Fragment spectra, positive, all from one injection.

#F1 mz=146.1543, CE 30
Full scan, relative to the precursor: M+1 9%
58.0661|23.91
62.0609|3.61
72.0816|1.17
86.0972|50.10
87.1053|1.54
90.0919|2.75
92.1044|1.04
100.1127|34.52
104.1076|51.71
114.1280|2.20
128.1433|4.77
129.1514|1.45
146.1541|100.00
Ion C8H20NO+, likely [M+H]+ of C8H19NO; structure open. Eluted at 206 s.
Candidates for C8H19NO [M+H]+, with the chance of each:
N-ethyl-N-propylpropan-1-amine oxide, CCC[N+]([O-])(CC)CCC 0.31
CCCC[N+](C)([O-])CCC (in silico) 0.06
none of these 0.63
Peaks:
146.1541: C8H20NO+ (precursor)
128.1433: C8H18N+ (H2O lost)
114.1280: C7H16N+ (CH4O lost)
104.1076: C5H14NO+ (C3H6 lost)
100.1127: C6H14N+ (C2H6O lost)
90.0919: C4H12NO+ (C4H8 lost)
86.0972: C5H12N+ (C3H8O lost)
62.0609: C2H8NO+ (C6H12 lost)
58.0661: C3H8N+ (C5H12O lost)

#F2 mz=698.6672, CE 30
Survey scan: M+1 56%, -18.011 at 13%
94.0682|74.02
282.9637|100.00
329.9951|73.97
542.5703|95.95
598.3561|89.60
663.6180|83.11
No annotation. Eluted at 207 s.

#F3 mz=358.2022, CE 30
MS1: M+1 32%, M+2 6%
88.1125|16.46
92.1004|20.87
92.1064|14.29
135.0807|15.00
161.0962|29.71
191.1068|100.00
C21H24O4, seen as [M+NH4]+; assigned to Bisphenol A diglycidyl ether, CC(C)(c1ccc(OCC2CO2)cc1)c1ccc(OCC2CO2)cc1. Likely class: Benzene and substituted derivatives. Eluted at 209 s.
Candidates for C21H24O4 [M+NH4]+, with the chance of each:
Bisphenol A diglycidyl ether, CC(C)(c1ccc(OCC2CO2)cc1)c1ccc(OCC2CO2)cc1 0.94
none of these 0.06
Peaks:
191.1068: C12H15O2+ (piece *C(C)(C)c1ccc(OCC2CO2)cc1)
161.0962: C11H13O+
135.0807: C9H11O+

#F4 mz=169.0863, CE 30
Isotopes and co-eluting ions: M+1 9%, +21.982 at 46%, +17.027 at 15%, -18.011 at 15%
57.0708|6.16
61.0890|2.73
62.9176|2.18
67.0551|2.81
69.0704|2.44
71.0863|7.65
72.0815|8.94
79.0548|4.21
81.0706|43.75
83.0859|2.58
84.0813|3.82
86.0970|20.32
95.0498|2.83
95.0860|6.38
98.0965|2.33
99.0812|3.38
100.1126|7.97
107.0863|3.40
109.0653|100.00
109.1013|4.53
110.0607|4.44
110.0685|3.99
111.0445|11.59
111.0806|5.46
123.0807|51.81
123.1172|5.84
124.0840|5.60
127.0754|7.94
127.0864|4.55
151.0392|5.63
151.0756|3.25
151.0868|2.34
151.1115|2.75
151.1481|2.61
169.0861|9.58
The ion is best explained as C9H13O3+. Eluted at 208 s.
Peaks:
169.0861: C9H13O3+ (precursor)
127.0754: C7H11O2+ (C2H2O lost)
123.0807: C8H11O+ (CH2O2 lost)
111.0806: C7H11O+ (C2H2O2 lost)
111.0445: C6H7O2+ (C3H6O lost)
109.0653: C7H9O+ (C2H4O2 lost)
95.0860: C7H11+ (C2H2O3 lost)
81.0706: C6H9+ (C3H4O3 lost)
79.0548: C6H7+ (C3H6O3 lost)
71.0863: C5H11+ (C4H2O3 lost)
57.0708: C4H9+

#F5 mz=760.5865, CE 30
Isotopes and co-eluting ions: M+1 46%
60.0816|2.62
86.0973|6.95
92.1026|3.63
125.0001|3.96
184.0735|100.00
Fragments are those of a phosphatidylcholine. Mass fits PC 34:1, C42H82NO8P, as [M+H]+. Only the total of carbons and double bonds is known. Eluted at 211 s.
Peaks:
184.0735: C5H15NO4P+
86.0973: C5H12N+

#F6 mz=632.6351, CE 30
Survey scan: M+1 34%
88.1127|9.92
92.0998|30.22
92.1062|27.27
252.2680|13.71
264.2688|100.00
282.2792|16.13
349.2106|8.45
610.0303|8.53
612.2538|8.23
[M+H-H2O]+ of Cer 18:1;O2/24:0, C42H83NO3 (rule-based lipid annotation). Double-bond positions are not determined. Eluted at 207 s.
Peaks:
88.1127: C5H14N+

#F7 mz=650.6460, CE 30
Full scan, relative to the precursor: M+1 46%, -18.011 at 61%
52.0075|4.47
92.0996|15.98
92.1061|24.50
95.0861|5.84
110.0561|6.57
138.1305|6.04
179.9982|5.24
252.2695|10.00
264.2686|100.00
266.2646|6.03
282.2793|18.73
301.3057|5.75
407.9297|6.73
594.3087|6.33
[M+H]+ of Cer 18:1;O2/24:0, C42H83NO3 (rule-based lipid annotation). Eluted at 206 s.
Peaks:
252.2695: C17H34N+
95.0861: C7H11+

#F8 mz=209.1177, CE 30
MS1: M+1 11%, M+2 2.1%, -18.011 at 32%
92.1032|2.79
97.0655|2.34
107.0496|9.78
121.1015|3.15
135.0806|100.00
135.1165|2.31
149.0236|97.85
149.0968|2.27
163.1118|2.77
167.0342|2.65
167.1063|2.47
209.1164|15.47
The ion is C12H17O3+. May be an in-source fragment. Eluted at 210 s.
Peaks:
209.1164: C12H17O3+ (precursor)
135.0806: C9H11O+ (C3H6O2 lost)
107.0496: C7H7O+

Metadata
Sample origin: Homo sapiens
Mass spectrometer: Thermo Q Exactive Orbitrap
Method: positive ion mode, C18 reversed phase
Strain: A375
Extract: methanol
Material: melanoma cells
Sample: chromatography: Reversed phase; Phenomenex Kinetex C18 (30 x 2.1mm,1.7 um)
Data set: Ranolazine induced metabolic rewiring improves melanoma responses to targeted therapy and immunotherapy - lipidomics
